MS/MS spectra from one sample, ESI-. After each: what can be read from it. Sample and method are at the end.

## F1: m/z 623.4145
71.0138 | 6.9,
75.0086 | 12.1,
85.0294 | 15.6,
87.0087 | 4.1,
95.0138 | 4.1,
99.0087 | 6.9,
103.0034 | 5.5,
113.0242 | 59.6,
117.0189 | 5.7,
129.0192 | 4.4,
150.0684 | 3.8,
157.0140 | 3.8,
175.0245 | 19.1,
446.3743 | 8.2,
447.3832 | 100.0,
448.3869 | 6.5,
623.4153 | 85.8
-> Likely formula C35H60O9 ([M-H]-, ion C35H59O9-). Class: Prenol lipids. Observed at 6.5 min. CE 30.
Assigned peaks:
71.0138 C3H3O2-
75.0086 C2H3O3-
85.0294 C4H5O2-
87.0087 C3H3O3-
95.0138 C5H3O2-
99.0087 C4H3O3-
103.0034 C3H3O4-
113.0242 C5H5O3-
117.0189 C4H5O4-
129.0192 C5H5O4-
175.0245 C6H7O6-
447.3832 C29H51O3-
623.4153 C35H59O9- (precursor)

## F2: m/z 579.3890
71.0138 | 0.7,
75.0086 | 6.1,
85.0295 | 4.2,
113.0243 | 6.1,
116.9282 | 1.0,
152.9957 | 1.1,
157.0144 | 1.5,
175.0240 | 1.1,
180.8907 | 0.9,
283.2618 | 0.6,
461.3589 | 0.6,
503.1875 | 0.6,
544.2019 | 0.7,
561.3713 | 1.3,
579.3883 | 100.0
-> Likely formula C33H56O8 ([M-H]-, ion C33H55O8-). Class: Steroids and steroid derivatives. Observed at 6.6 min. CE 30.
Assigned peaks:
71.0138 C3H3O2-
75.0086 C2H3O3-
85.0295 C4H5O2-
113.0243 C5H5O3-
157.0144 C6H5O5-
175.0240 C6H7O6-
579.3883 C33H55O8- (precursor)

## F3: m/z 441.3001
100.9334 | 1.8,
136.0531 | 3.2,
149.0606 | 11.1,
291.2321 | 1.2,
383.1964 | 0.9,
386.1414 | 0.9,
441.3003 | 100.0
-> Likely formula C28H42O4 ([M-H]-, ion C28H41O4-). Class: Prenol lipids. Observed at 6.5 min. CE 30.
Ranked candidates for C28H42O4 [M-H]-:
21% atomaric acid, COc1cc(C)c(O)c(CC2(C)C(C)CCC3(C)C(CCC(=O)O)C(=C(C)C)CCC23)c1
6% CC(=CCCC(C)=CCCC1(C)CCc2c(C)c(O)cc(C)c2O1)CCC=C(CO)CO
4% CC(=CCCC1(C)CCc2c(C)c(O)cc(C)c2O1)CCC=C(C)CCCC(C)C(=O)O
4% CC(=CCCC(C)=CCCC1(C)CCc2cc(O)c(C)c(C)c2O1)CCC=C(CO)CO
65% something else
Assigned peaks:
136.0531 C8H8O2-•
149.0606 C9H9O2-
291.2321 C19H31O2-
441.3003 C28H41O4- (precursor)

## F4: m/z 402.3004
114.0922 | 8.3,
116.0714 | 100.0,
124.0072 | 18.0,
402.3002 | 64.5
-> Likely formula C25H41NO3 ([M-H]-, ion C25H40NO3-). Observed at 6.5 min. CE 30.
Assigned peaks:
114.0922 C6H12NO-
116.0714 C5H10NO2-
402.3002 C25H40NO3- (precursor)

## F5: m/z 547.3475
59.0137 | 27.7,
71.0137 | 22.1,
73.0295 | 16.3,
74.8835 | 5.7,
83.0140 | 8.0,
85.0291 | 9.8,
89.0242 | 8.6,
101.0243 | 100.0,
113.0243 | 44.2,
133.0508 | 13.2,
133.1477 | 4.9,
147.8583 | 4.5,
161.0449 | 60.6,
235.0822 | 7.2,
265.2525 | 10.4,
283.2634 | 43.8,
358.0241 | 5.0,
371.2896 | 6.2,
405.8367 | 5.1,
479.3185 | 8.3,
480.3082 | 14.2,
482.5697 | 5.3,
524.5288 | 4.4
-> Ion formula C28H51O10-; adduct and structure open. Observed at 6.5 min. CE 30.
Assigned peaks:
59.0137 C2H3O2-
71.0137 C3H3O2-
73.0295 C3H5O2-
83.0140 C4H3O2-
85.0291 C4H5O2-
89.0242 C3H5O3-
101.0243 C4H5O3-
113.0243 C5H5O3-
133.0508 C5H9O4-
161.0449 C6H9O5-
235.0822 C9H15O7-
265.2525 C18H33O-
283.2634 C18H35O2-
480.3082 C27H44O7-•

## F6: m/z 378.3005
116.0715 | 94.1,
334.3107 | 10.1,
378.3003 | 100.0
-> Likely formula C23H41NO3 ([M-H]-, ion C23H40NO3-). Observed at 6.6 min. CE 30.
Assigned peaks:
116.0715 C5H10NO2-
334.3107 C22H40NO- (CO2 lost)
378.3003 C23H40NO3- (precursor)

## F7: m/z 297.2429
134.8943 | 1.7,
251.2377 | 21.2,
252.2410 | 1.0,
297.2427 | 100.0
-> Ion formula C18H33O3-; adduct and structure open. Class: Fatty Acyls. Observed at 6.6 min. CE 30.
Assigned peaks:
251.2377 C17H31O- (CH2O2 lost)
297.2427 C18H33O3- (precursor)

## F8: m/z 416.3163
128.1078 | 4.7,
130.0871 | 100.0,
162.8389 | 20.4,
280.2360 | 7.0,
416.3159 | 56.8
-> Likely formula C26H43NO3 ([M-H]-, ion C26H42NO3-). Class: Carboxylic acids and derivatives. Observed at 6.7 min. CE 30.
Assigned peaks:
128.1078 C7H14NO-
130.0871 C6H12NO2-
416.3159 C26H42NO3- (precursor)

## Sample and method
Source: Mus musculus
Mass spectrometer: Thermo Orbitrap Exploris 120
Strain: C57BL/6J
Material: ileal contents
Extract: 80% methanol-water
Treatment: saline control (gavage)
Time: 8 weeks
Dose: 0 mg/kg
Data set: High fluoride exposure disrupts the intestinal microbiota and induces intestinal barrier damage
